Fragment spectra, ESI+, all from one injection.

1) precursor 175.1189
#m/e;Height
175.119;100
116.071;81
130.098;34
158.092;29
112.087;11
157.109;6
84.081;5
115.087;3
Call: Ion formula C6H15N4O2+; adduct and structure open. Likely class: Carboxylic acids and derivatives. tR 0.6 min.
Fragment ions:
- m/z 84.081 C5H10N+ loss of CH5N3O2
- m/z 112.087 C5H10N3+ loss of CH5NO2
- m/z 116.071 C5H10NO2+ loss of CH5N3
- m/z 130.098 C5H12N3O+ loss of CH3NO
- m/z 157.109 C6H13N4O+ loss of H2O
- m/z 158.092 C6H12N3O2+ loss of NH3
- m/z 175.119 precursor

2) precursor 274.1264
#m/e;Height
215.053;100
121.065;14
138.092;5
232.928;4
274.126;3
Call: Ion formula C10H21NNaO6+; adduct and structure open. This ion alone may not settle the call. tR 0.6 min.
Fragment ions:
- m/z 121.065 C8H9O+
- m/z 138.092 C8H12NO+
- m/z 215.053 C7H12NaO6+ loss of C3H9N
- m/z 274.126 precursor

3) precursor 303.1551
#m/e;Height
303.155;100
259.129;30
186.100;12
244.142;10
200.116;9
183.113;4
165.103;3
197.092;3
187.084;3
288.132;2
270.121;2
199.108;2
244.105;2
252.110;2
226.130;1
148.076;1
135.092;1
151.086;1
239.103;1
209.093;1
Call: Likely formula C13H22N2O6 ([M+H]+, ion C13H23N2O6+). tR 0.8 min.
Fragment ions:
- m/z 135.092 C8H11N2+
- m/z 148.076 C9H10NO+
- m/z 165.103 C9H13N2O+
- m/z 183.113 C9H15N2O2+
- m/z 197.092 C9H13N2O3+
- m/z 199.108 C9H15N2O3+
- m/z 226.130 C8H20NO6+ loss of C5H3N
- m/z 259.129 C11H19N2O5+ loss of C2H4O
- m/z 303.155 precursor
Candidates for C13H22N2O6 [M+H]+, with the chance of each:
- 39% CN=C1CC(O)(CO)CC(NC(C(=O)O)C(C)O)=C1OC
- 14% COC1=C(NCC(C)O)CC(O)(CO)CC1=NCC(=O)O
- 10% Palythinol, COC1=C(NC(C)CO)CC(O)(CO)CC1=NCC(=O)O
- 37% other

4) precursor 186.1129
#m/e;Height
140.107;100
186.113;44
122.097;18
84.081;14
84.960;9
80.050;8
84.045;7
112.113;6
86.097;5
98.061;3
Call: Likely formula C9H15NO3 ([M+H]+, ion C9H16NO3+). Likely class: Carboxylic acids and derivatives. tR 3.3 min.
Fragment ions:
- m/z 80.050 C5H6N+
- m/z 84.045 C4H6NO+
- m/z 84.081 C5H10N+
- m/z 86.097 C5H12N+
- m/z 112.113 C7H14N+ loss of C2H2O3
- m/z 122.097 C8H12N+ loss of CH2O2 + H2O
- m/z 140.107 C8H14NO+ loss of CH2O2
- m/z 186.113 precursor

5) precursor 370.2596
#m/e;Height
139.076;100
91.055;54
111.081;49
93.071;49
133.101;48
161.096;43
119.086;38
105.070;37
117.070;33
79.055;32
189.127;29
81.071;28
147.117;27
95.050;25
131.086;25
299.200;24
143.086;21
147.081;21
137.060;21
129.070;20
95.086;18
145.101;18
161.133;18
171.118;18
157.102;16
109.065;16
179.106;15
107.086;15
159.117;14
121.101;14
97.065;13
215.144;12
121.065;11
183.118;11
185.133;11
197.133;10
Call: Ion formula C20H36NO5+; adduct and structure open. tR 4.5 min.
Fragment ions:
- m/z 79.055 C6H7+
- m/z 81.071 C6H9+
- m/z 91.055 C7H7+
- m/z 93.071 C7H9+
- m/z 95.050 C6H7O+
- m/z 95.086 C7H11+
- m/z 97.065 C6H9O+
- m/z 105.070 C8H9+
- m/z 107.086 C8H11+
- m/z 109.065 C7H9O+
- m/z 111.081 C7H11O+
- m/z 117.070 C9H9+
- m/z 119.086 C9H11+
- m/z 121.065 C8H9O+
- m/z 121.101 C9H13+
- m/z 129.070 C10H9+
- m/z 131.086 C10H11+
- m/z 133.101 C10H13+
- m/z 137.060 C8H9O2+
- m/z 139.076 C8H11O2+
- m/z 143.086 C11H11+
- m/z 145.101 C11H13+
- m/z 147.081 C10H11O+
- m/z 147.117 C11H15+
- m/z 157.102 C12H13+
- m/z 159.117 C12H15+
- m/z 161.096 C11H13O+
- m/z 161.133 C12H17+
- m/z 171.118 C13H15+
- m/z 179.106 C11H15O2+
- m/z 183.118 C14H15+
- m/z 185.133 C14H17+
- m/z 189.127 C13H17O+
- m/z 197.133 C15H17+

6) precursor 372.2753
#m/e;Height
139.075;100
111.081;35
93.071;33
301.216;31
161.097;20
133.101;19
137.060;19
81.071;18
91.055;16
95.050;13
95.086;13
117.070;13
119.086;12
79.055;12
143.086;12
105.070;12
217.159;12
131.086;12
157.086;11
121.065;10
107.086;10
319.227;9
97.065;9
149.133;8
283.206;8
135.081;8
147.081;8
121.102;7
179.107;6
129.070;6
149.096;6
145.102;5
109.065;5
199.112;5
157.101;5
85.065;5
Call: Likely formula C20H34O5 ([M+NH4]+, ion C20H38NO5+). Likely class: Fatty Acyls. tR 4.7 min.
Fragment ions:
- m/z 79.055 C6H7+
- m/z 81.071 C6H9+
- m/z 85.065 C5H9O+
- m/z 91.055 C7H7+
- m/z 93.071 C7H9+
- m/z 95.050 C6H7O+
- m/z 95.086 C7H11+
- m/z 97.065 C6H9O+
- m/z 105.070 C8H9+
- m/z 107.086 C8H11+
- m/z 109.065 C7H9O+
- m/z 111.081 C7H11O+
- m/z 117.070 C9H9+
- m/z 119.086 C9H11+
- m/z 121.065 C8H9O+
- m/z 121.102 C9H13+
- m/z 129.070 C10H9+
- m/z 131.086 C10H11+
- m/z 133.101 C10H13+
- m/z 135.081 C9H11O+
- m/z 137.060 C8H9O2+
- m/z 139.075 C8H11O2+
- m/z 143.086 C11H11+
- m/z 145.102 C11H13+
- m/z 147.081 C10H11O+
- m/z 149.096 C10H13O+
- m/z 149.133 C11H17+
- m/z 157.086 C8H13O3+
- m/z 157.101 C12H13+
- m/z 161.097 C11H13O+
- m/z 179.107 C11H15O2+
- m/z 199.112 C14H15O+
- m/z 283.206 C20H27O+ loss of H11NO4
- m/z 301.216 C20H29O2+ loss of H9NO3
- m/z 319.227 C20H31O3+ loss of 2 H2O + NH3

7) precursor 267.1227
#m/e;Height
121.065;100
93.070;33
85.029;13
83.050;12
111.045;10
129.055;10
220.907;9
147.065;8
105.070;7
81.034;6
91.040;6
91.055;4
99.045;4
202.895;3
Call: Ion formula C14H19O5+; adduct and structure open. tR 4.9 min.
Fragment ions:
- m/z 81.034 C5H5O+
- m/z 83.050 C5H7O+
- m/z 85.029 C4H5O2+
- m/z 91.040 C3H7O3+
- m/z 93.070 C7H9+
- m/z 105.070 C8H9+
- m/z 111.045 C6H7O2+
- m/z 121.065 C8H9O+
- m/z 129.055 C6H9O3+
- m/z 147.065 C6H11O4+

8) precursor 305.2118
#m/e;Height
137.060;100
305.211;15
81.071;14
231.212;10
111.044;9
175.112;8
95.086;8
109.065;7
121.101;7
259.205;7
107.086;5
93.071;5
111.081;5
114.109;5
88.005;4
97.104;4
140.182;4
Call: Ion formula C19H29O3+; adduct and structure open. tR 5.4 min.
Fragment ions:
- m/z 81.071 C6H9+
- m/z 93.071 C7H9+
- m/z 95.086 C7H11+
- m/z 107.086 C8H11+
- m/z 109.065 C7H9O+
- m/z 111.044 C6H7O2+
- m/z 111.081 C7H11O+
- m/z 121.101 C9H13+
- m/z 137.060 C8H9O2+
- m/z 175.112 C12H15O+
- m/z 231.212 C17H27+ loss of C2H2O3
- m/z 305.211 precursor

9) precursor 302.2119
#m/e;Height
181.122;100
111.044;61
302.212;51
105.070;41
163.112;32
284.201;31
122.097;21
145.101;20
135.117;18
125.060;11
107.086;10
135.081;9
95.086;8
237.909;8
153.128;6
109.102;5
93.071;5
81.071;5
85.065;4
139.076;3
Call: Likely formula C19H27NO2 ([M+H]+, ion C19H28NO2+). tR 5.7 min.
Fragment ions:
- m/z 81.071 C6H9+
- m/z 85.065 C5H9O+
- m/z 93.071 C7H9+
- m/z 95.086 C7H11+
- m/z 105.070 C8H9+
- m/z 107.086 C8H11+
- m/z 109.102 C8H13+
- m/z 111.044 C6H7O2+
- m/z 122.097 C8H12N+
- m/z 125.060 C7H9O2+
- m/z 135.081 C9H11O+
- m/z 135.117 C10H15+
- m/z 145.101 C11H13+
- m/z 153.128 C10H17O+
- m/z 163.112 C11H15O+
- m/z 181.122 C11H17O2+
- m/z 284.201 C19H26NO+ loss of H2O
- m/z 302.212 precursor

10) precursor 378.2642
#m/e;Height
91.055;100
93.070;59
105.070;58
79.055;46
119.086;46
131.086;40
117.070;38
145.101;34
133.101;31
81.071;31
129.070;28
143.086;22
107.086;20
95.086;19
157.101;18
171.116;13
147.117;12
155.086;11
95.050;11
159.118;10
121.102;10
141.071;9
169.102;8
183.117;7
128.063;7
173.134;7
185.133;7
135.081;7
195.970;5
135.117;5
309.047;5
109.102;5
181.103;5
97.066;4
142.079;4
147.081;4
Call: Ion formula C22H36NO4+; adduct and structure open. tR 6.3 min.
Fragment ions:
- m/z 79.055 C6H7+
- m/z 81.071 C6H9+
- m/z 91.055 C7H7+
- m/z 93.070 C7H9+
- m/z 95.050 C6H7O+
- m/z 95.086 C7H11+
- m/z 97.066 C6H9O+
- m/z 105.070 C8H9+
- m/z 107.086 C8H11+
- m/z 109.102 C8H13+
- m/z 117.070 C9H9+
- m/z 119.086 C9H11+
- m/z 121.102 C9H13+
- m/z 129.070 C10H9+
- m/z 131.086 C10H11+
- m/z 133.101 C10H13+
- m/z 135.081 C9H11O+
- m/z 135.117 C10H15+
- m/z 141.071 C11H9+
- m/z 143.086 C11H11+
- m/z 145.101 C11H13+
- m/z 147.081 C10H11O+
- m/z 147.117 C11H15+
- m/z 155.086 C12H11+
- m/z 157.101 C12H13+
- m/z 159.118 C12H15+
- m/z 169.102 C13H13+
- m/z 171.116 C13H15+
- m/z 173.134 C13H17+
- m/z 181.103 C14H13+
- m/z 183.117 C14H15+
- m/z 185.133 C14H17+

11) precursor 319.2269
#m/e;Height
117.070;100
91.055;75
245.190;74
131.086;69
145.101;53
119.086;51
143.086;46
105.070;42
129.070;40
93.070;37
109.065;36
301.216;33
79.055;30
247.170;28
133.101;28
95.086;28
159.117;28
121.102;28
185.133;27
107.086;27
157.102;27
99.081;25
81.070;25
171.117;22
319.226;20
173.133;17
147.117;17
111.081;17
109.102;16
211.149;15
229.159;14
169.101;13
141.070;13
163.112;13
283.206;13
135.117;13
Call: Ion formula C20H31O3+; adduct and structure open. tR 6.3 min.
Fragment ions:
- m/z 79.055 C6H7+
- m/z 81.070 C6H9+
- m/z 91.055 C7H7+
- m/z 93.070 C7H9+
- m/z 95.086 C7H11+
- m/z 99.081 C6H11O+
- m/z 105.070 C8H9+
- m/z 107.086 C8H11+
- m/z 109.065 C7H9O+
- m/z 109.102 C8H13+
- m/z 111.081 C7H11O+
- m/z 117.070 C9H9+
- m/z 119.086 C9H11+
- m/z 121.102 C9H13+
- m/z 129.070 C10H9+
- m/z 131.086 C10H11+
- m/z 133.101 C10H13+
- m/z 135.117 C10H15+
- m/z 141.070 C11H9+
- m/z 143.086 C11H11+
- m/z 145.101 C11H13+
- m/z 147.117 C11H15+
- m/z 157.102 C12H13+
- m/z 159.117 C12H15+
- m/z 163.112 C11H15O+
- m/z 169.101 C13H13+
- m/z 171.117 C13H15+
- m/z 173.133 C13H17+
- m/z 185.133 C14H17+
- m/z 229.159 C16H21O+ loss of C4H10O2
- m/z 245.190 C17H25O+ loss of C3H6O2
- m/z 247.170 C16H23O2+ loss of C4H8O
- m/z 283.206 C20H27O+ loss of 2 H2O
- m/z 301.216 C20H29O2+ loss of H2O
- m/z 319.226 precursor

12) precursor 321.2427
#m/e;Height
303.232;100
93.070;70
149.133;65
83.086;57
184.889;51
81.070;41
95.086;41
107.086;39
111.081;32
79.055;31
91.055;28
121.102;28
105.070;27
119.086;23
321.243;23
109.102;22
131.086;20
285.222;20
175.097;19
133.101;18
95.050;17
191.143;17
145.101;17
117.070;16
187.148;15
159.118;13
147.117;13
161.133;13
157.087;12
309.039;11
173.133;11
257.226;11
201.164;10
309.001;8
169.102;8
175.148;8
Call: Likely formula C20H32O3 ([M+H]+, ion C20H33O3+). tR 6.8 min.
Fragment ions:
- m/z 79.055 C6H7+
- m/z 81.070 C6H9+
- m/z 83.086 C6H11+
- m/z 91.055 C7H7+
- m/z 93.070 C7H9+
- m/z 95.050 C6H7O+
- m/z 95.086 C7H11+
- m/z 105.070 C8H9+
- m/z 107.086 C8H11+
- m/z 109.102 C8H13+
- m/z 111.081 C7H11O+
- m/z 117.070 C9H9+
- m/z 119.086 C9H11+
- m/z 121.102 C9H13+
- m/z 131.086 C10H11+
- m/z 133.101 C10H13+
- m/z 145.101 C11H13+
- m/z 147.117 C11H15+
- m/z 149.133 C11H17+
- m/z 157.087 C8H13O3+
- m/z 159.118 C12H15+
- m/z 161.133 C12H17+
- m/z 169.102 C13H13+
- m/z 173.133 C13H17+
- m/z 175.148 C13H19+
- m/z 187.148 C14H19+
- m/z 191.143 C13H19O+
- m/z 201.164 C15H21+
- m/z 285.222 C20H29O+ loss of 2 H2O
- m/z 303.232 C20H31O2+ loss of H2O
- m/z 321.243 precursor

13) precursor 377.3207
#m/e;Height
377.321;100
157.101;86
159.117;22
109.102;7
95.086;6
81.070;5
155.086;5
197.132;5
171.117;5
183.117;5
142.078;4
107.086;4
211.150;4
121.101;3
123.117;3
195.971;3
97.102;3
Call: Ion formula C28H41+; adduct and structure open. tR 7.6 min.
Fragment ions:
- m/z 81.070 C6H9+
- m/z 95.086 C7H11+
- m/z 107.086 C8H11+
- m/z 109.102 C8H13+
- m/z 155.086 C12H11+
- m/z 157.101 C12H13+
- m/z 159.117 C12H15+
- m/z 171.117 C13H15+
- m/z 183.117 C14H15+
- m/z 197.132 C15H17+
- m/z 211.150 C16H19+
- m/z 377.321 precursor

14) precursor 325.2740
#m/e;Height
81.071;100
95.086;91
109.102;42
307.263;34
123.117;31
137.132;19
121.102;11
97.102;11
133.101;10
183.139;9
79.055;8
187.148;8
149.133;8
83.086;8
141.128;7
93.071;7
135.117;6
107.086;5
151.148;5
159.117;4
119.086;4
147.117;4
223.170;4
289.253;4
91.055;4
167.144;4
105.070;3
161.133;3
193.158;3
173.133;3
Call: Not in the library, but it fragments like FA 20:2 offset by +15.9949 = +O. 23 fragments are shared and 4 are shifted. So [M+H]+ of C20H36O3. Probably an extra oxygen (hydroxylated or oxidized form); the site is not known. The link is tentative. tR 7.9 min.
Fragment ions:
- m/z 79.055 C6H7+
- m/z 81.071 C6H9+
- m/z 83.086 C6H11+
- m/z 91.055 C7H7+
- m/z 93.071 C7H9+
- m/z 95.086 C7H11+
- m/z 97.102 C7H13+
- m/z 105.070 C8H9+
- m/z 107.086 C8H11+
- m/z 109.102 C8H13+
- m/z 119.086 C9H11+
- m/z 121.102 C9H13+
- m/z 123.117 C9H15+
- m/z 133.101 C10H13+
- m/z 135.117 C10H15+
- m/z 137.132 C10H17+
- m/z 147.117 C11H15+
- m/z 149.133 C11H17+
- m/z 151.148 C11H19+
- m/z 161.133 C12H17+
- m/z 167.144 C11H19O+
- m/z 193.158 C13H21O+
- m/z 289.253 C20H33O+ loss of 2 H2O
- m/z 307.263 C20H35O2+ loss of H2O

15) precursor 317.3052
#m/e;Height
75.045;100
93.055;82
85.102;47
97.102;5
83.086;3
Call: [M+H]+ of MG O-16:0, C19H40O3. tR 9.1 min.
Fragment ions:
- m/z 75.045 C3H7O2+
- m/z 85.102 C6H13+
- m/z 93.055 C3H9O3+
- m/z 97.102 C7H13+

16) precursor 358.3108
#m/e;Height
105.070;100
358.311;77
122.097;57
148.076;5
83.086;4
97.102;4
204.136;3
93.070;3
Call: Likely formula C24H39NO ([M+H]+, ion C24H40NO+). tR 9.2 min.
Fragment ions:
- m/z 83.086 C6H11+
- m/z 105.070 C8H9+
- m/z 122.097 C8H12N+
- m/z 148.076 C9H10NO+
- m/z 358.311 precursor

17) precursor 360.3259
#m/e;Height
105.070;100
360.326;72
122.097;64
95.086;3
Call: Likely formula C24H41NO ([M+H]+, ion C24H42NO+). Likely class: Fatty Acyls. tR 10.0 min.
Fragment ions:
- m/z 105.070 C8H9+
- m/z 122.097 C8H12N+
- m/z 360.326 precursor
Candidates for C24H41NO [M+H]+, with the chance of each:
- 30% C16 0 N-Acyl 2-phenylethylamine, CCCCCCCCCCCCCCCC(=O)NCCc1ccccc1
- 70% other

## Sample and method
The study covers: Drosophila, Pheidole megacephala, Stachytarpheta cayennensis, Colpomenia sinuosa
Mass spectrometer: Q Exactive
Preparation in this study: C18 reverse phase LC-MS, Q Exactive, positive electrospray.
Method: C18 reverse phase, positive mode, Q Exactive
Extract: methanol-water (4:1)
Material: insect
Latitude and longitude as deposited: 21.64 N, 158.07 W
Title: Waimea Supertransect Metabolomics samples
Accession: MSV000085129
